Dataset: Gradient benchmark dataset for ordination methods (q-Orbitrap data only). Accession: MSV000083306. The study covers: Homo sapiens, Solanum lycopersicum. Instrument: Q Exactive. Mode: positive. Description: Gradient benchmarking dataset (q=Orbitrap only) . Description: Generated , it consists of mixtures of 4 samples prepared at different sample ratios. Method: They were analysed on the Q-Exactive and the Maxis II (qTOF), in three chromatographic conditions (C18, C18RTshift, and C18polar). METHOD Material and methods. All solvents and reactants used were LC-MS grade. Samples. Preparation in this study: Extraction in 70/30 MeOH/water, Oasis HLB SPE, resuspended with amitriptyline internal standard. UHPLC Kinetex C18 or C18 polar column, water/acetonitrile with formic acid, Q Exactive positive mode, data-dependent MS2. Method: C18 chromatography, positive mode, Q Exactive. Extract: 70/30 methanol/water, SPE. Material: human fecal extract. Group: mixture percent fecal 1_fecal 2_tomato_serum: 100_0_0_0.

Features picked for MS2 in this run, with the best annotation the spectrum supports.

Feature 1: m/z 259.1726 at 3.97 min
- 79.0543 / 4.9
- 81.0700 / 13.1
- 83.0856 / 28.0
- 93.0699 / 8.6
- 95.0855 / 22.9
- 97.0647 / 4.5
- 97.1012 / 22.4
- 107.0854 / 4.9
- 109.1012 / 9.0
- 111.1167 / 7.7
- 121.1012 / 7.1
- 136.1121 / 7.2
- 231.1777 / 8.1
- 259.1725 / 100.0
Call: The ion is C14H27O2S+.
Annotated peaks: 259.1725 = C14H27O2S+ (precursor); 231.1777 = C13H27OS+ (CO lost); 111.1167 = C8H15+; 109.1012 = C8H13+; 107.0854 = C8H11+; 97.1012 = C7H13+; 97.0647 = C6H9O+; 95.0855 = C7H11+; 93.0699 = C7H9+; 83.0856 = C6H11+; 81.0700 = C6H9+; 79.0543 = C6H7+

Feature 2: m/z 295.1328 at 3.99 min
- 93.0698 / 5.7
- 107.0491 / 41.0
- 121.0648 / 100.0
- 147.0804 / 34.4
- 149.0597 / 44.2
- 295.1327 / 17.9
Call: The ion is C19H19O3+.
Annotated peaks: 295.1327 = C19H19O3+ (precursor); 149.0597 = C9H9O2+; 147.0804 = C10H11O+; 121.0648 = C8H9O+; 107.0491 = C7H7O+; 93.0698 = C7H9+

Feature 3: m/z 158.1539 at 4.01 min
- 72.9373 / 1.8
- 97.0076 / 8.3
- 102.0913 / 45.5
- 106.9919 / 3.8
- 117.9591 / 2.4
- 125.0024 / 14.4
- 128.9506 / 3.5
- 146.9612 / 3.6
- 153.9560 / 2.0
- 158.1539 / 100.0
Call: The ion is C9H20NO+.
Annotated peaks: 158.1539 = C9H20NO+ (precursor); 102.0913 = C5H12NO+ (C4H8 lost)

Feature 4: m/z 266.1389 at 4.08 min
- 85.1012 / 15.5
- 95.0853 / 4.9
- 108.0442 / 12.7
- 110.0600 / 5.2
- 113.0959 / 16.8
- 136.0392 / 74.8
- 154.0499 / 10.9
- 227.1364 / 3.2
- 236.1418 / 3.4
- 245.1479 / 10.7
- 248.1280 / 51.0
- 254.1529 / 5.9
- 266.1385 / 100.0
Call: The ion is C14H20NO4+.
Annotated peaks: 266.1385 = C14H20NO4+ (precursor); 248.1280 = C14H18NO3+ (H2O lost); 154.0499 = C7H8NO3+; 136.0392 = C7H6NO2+; 113.0959 = C7H13O+; 110.0600 = C6H8NO+; 108.0442 = C6H6NO+; 95.0853 = C7H11+; 85.1012 = C6H13+

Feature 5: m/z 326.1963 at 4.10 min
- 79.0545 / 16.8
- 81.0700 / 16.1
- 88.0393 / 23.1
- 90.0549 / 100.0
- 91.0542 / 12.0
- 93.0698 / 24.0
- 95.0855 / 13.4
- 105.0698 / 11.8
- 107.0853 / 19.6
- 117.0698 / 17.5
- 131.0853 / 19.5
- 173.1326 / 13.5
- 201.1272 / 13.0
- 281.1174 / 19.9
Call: The ion is C17H28NO5+.
Annotated peaks: 201.1272 = C14H17O+; 173.1326 = C13H17+; 131.0853 = C10H11+; 117.0698 = C9H9+; 107.0853 = C8H11+; 105.0698 = C8H9+; 95.0855 = C7H11+; 93.0698 = C7H9+; 91.0542 = C7H7+; 90.0549 = C3H8NO2+; 88.0393 = C3H6NO2+; 81.0700 = C6H9+; 79.0545 = C6H7+

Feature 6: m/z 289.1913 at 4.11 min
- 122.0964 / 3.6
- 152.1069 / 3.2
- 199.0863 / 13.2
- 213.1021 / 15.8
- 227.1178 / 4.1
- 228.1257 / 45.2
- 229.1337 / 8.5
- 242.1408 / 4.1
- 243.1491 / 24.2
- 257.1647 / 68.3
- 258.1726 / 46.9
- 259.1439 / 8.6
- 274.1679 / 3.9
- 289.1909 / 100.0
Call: Formula only (level 4): C17H24N2O2, [M+H]+.
Annotated peaks: 289.1909 = C17H25N2O2+ (precursor); 259.1439 = C15H19N2O2+ (C2H6 lost); 258.1726 = C16H22N2O+•; 257.1647 = C16H21N2O+ (CH4O lost); 243.1491 = C15H19N2O+ (C2H6O lost); 229.1337 = C14H17N2O+ (C3H8O lost); 228.1257 = C14H16N2O+•; 227.1178 = C14H15N2O+ (C3H10O lost); 152.1069 = C9H14NO+; 122.0964 = C8H12N+

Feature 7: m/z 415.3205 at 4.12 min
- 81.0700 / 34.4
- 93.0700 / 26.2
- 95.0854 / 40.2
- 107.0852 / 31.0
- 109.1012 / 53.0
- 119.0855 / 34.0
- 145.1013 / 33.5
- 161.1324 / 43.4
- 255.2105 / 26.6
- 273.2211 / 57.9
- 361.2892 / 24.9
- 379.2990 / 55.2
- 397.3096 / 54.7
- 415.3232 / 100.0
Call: No confident match or formula.

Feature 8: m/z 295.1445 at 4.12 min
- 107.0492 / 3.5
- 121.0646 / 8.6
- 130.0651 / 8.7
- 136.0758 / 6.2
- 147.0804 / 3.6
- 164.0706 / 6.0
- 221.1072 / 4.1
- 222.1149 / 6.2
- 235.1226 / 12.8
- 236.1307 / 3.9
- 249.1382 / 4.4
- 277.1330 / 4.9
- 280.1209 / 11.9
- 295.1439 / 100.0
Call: The ion is C18H19N2O2+.
Annotated peaks: 295.1439 = C18H19N2O2+ (precursor); 280.1209 = C17H16N2O2+•; 277.1330 = C18H17N2O+ (H2O lost); 249.1382 = C17H17N2+ (CH2O2 lost); 236.1307 = C16H16N2+•; 235.1226 = C16H15N2+ (C2H4O2 lost); 222.1149 = C15H14N2+•; 221.1072 = C15H13N2+ (C3H6O2 lost); 164.0706 = C9H10NO2+; 147.0804 = C10H11O+; 136.0758 = C8H10NO+; 130.0651 = C9H8N+; 121.0646 = C8H9O+; 107.0492 = C7H7O+

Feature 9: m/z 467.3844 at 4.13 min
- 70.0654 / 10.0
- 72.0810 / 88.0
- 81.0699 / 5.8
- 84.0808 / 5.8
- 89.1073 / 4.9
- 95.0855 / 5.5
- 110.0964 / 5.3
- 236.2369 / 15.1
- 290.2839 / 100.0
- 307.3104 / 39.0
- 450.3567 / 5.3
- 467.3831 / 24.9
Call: The ion is C27H51N2O4+.
Annotated peaks: 467.3831 = C27H51N2O4+ (precursor); 450.3567 = C27H48NO4+ (NH3 lost); 307.3104 = C20H39N2+; 290.2839 = C20H36N+; 236.2369 = C16H30N+; 110.0964 = C7H12N+; 95.0855 = C7H11+; 89.1073 = C4H13N2+; 84.0808 = C5H10N+; 81.0699 = C6H9+; 72.0810 = C4H10N+; 70.0654 = C4H8N+

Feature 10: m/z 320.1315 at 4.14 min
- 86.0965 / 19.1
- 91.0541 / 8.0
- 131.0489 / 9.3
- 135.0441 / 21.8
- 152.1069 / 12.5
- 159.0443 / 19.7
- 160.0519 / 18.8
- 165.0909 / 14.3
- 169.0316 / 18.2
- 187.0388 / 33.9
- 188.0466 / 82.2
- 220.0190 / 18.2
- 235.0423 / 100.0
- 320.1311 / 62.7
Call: Likely formula C17H21NO3S ([M+H]+, ion C17H22NO3S+).
Annotated peaks: 320.1311 = C17H22NO3S+ (precursor); 235.0423 = C12H11O3S+ (C5H11N lost); 220.0190 = C11H8O3S+•; 188.0466 = C11H8O3+•; 187.0388 = C11H7O3+; 169.0316 = C8H9O2S+; 165.0909 = C10H13O2+; 160.0519 = C10H8O2+•; 159.0443 = C10H7O2+; 152.1069 = C9H14NO+; 135.0441 = C8H7O2+; 131.0489 = C9H7O+; 91.0541 = C7H7+; 86.0965 = C5H12N+

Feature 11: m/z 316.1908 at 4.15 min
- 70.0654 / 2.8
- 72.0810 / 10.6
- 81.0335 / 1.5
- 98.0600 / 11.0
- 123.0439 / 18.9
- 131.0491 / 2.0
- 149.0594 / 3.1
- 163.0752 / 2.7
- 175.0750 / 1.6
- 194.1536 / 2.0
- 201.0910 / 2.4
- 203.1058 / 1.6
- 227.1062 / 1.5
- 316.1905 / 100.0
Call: The ion is C19H26NO3+.
Annotated peaks: 316.1905 = C19H26NO3+ (precursor); 227.1062 = C15H15O2+ (C4H11NO lost); 203.1058 = C13H15O2+; 201.0910 = C13H13O2+; 194.1536 = C12H20NO+; 175.0750 = C11H11O2+; 163.0752 = C10H11O2+; 149.0594 = C9H9O2+; 131.0491 = C9H7O+; 123.0439 = C7H7O2+; 98.0600 = C5H8NO+; 81.0335 = C5H5O+; 72.0810 = C4H10N+; 70.0654 = C4H8N+
Ranked candidates for C19H25NO3 [M+H]+: 0.18 O=C(C=CC=CCCCCc1ccc(O)c(O)c1)N1CCCC1 (in silico); 0.82 something else

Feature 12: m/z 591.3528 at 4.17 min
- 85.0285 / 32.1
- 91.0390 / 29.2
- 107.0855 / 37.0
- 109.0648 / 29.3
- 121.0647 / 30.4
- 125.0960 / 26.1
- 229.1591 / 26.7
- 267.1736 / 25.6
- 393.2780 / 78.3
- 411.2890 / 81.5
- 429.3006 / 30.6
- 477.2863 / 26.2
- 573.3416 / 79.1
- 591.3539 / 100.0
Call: The ion is C33H51O9+.
Annotated peaks: 591.3539 = C33H51O9+ (precursor); 573.3416 = C33H49O8+ (H2O lost); 429.3006 = C27H41O4+; 411.2890 = C27H39O3+; 393.2780 = C27H37O2+; 267.1736 = C19H23O+; 229.1591 = C16H21O+; 125.0960 = C8H13O+; 121.0647 = C8H9O+; 109.0648 = C7H9O+; 107.0855 = C8H11+; 91.0390 = C3H7O3+; 85.0285 = C4H5O2+

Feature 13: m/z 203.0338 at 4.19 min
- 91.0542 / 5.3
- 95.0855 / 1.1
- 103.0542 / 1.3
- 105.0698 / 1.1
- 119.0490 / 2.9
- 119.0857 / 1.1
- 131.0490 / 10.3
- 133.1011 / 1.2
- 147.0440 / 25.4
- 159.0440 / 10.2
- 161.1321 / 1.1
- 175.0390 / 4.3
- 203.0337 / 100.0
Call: Likely formula C11H6O4 ([M+H]+, ion C11H7O4+).
Annotated peaks: 203.0337 = C11H7O4+ (precursor); 175.0390 = C10H7O3+ (CO lost); 159.0440 = C10H7O2+ (CO2 lost); 147.0440 = C9H7O2+ (C2O2 lost); 131.0490 = C9H7O+ (C2O3 lost); 119.0490 = C8H7O+ (C3O3 lost); 103.0542 = C8H7+ (C3O4 lost)
Ranked candidates for C11H6O4 [M+H]+: 0.30 Xanthotoxol, O=c1ccc2cc3ccoc3c(O)c2o1; 0.08 Bergaptol, O=c1ccc2c(O)c3ccoc3cc2o1; 0.62 something else

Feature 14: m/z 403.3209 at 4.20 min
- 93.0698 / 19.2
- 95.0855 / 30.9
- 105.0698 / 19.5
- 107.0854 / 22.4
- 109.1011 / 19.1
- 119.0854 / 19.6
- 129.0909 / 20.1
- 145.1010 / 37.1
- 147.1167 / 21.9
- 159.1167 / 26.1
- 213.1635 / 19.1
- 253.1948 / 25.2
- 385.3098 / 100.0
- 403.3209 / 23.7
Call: The ion is C26H43O3+.
Annotated peaks: 403.3209 = C26H43O3+ (precursor); 385.3098 = C26H41O2+ (H2O lost); 213.1635 = C16H21+; 159.1167 = C12H15+; 147.1167 = C11H15+; 145.1010 = C11H13+; 129.0909 = C7H13O2+; 119.0854 = C9H11+; 109.1011 = C8H13+; 107.0854 = C8H11+; 105.0698 = C8H9+; 95.0855 = C7H11+; 93.0698 = C7H9+

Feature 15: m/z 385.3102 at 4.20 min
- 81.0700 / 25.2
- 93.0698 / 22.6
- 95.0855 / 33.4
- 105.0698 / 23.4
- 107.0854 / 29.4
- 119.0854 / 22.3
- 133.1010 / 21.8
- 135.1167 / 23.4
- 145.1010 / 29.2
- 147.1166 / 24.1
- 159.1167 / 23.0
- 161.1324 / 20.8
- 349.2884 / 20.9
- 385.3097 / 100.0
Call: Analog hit: 24-oxocholesterol (LMST01010133) | CC(C)C(=O)CCC(C)C1CCC2C3CC=C4CC(O)CCC4(C)C3CCC12C | [M+H-H2O]+ | delta +1.9793 | +O -CH2. 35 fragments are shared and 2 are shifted. That gives C26H41O2+. Treat the relationship as a lead only. Possibly an in-source product of 14.
Annotated peaks: 385.3097 = C26H41O2+ (precursor); 161.1324 = C12H17+; 159.1167 = C12H15+; 147.1166 = C11H15+; 145.1010 = C11H13+; 119.0854 = C9H11+; 107.0854 = C8H11+; 105.0698 = C8H9+; 95.0855 = C7H11+; 93.0698 = C7H9+; 81.0700 = C6H9+

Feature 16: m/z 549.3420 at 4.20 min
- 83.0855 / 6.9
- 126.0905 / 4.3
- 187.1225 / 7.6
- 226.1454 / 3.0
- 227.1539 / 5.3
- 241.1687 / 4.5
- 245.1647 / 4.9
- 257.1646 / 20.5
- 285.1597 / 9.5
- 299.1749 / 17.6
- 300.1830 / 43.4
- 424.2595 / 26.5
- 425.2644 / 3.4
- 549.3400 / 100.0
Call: Unknown.

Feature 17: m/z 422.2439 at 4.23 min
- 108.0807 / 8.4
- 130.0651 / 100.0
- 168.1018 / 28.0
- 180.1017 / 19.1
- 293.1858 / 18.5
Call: The ion is C25H32N3O3+.
Annotated peaks: 293.1858 = C16H25N2O3+; 180.1017 = C10H14NO2+; 168.1018 = C9H14NO2+; 130.0651 = C9H8N+; 108.0807 = C7H10N+

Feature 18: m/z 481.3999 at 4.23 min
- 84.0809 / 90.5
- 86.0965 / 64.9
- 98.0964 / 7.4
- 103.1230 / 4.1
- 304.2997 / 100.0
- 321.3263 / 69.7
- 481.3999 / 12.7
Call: The ion is C28H53N2O4+.
Annotated peaks: 481.3999 = C28H53N2O4+ (precursor); 321.3263 = C21H41N2+; 304.2997 = C21H38N+; 103.1230 = C5H15N2+; 98.0964 = C6H12N+; 86.0965 = C5H12N+; 84.0809 = C5H10N+

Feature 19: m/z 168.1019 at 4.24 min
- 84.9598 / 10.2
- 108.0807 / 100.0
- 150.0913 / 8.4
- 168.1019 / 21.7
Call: Likely formula C9H13NO2 ([M+H]+, ion C9H14NO2+).
Annotated peaks: 168.1019 = C9H14NO2+ (precursor); 150.0913 = C9H12NO+ (H2O lost); 108.0807 = C7H10N+ (C2H4O2 lost)

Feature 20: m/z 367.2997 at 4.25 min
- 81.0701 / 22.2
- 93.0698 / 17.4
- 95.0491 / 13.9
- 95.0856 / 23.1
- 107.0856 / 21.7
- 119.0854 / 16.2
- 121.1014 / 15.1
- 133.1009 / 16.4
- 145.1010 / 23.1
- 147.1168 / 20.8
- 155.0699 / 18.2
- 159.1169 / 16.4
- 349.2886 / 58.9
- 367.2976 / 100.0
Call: The ion is C26H39O+. Class: Steroids and steroid derivatives.
Annotated peaks: 367.2976 = C26H39O+ (precursor); 349.2886 = C26H37+ (H2O lost); 159.1169 = C12H15+; 147.1168 = C11H15+; 145.1010 = C11H13+; 119.0854 = C9H11+; 107.0856 = C8H11+; 95.0856 = C7H11+; 95.0491 = C6H7O+; 93.0698 = C7H9+; 81.0701 = C6H9+
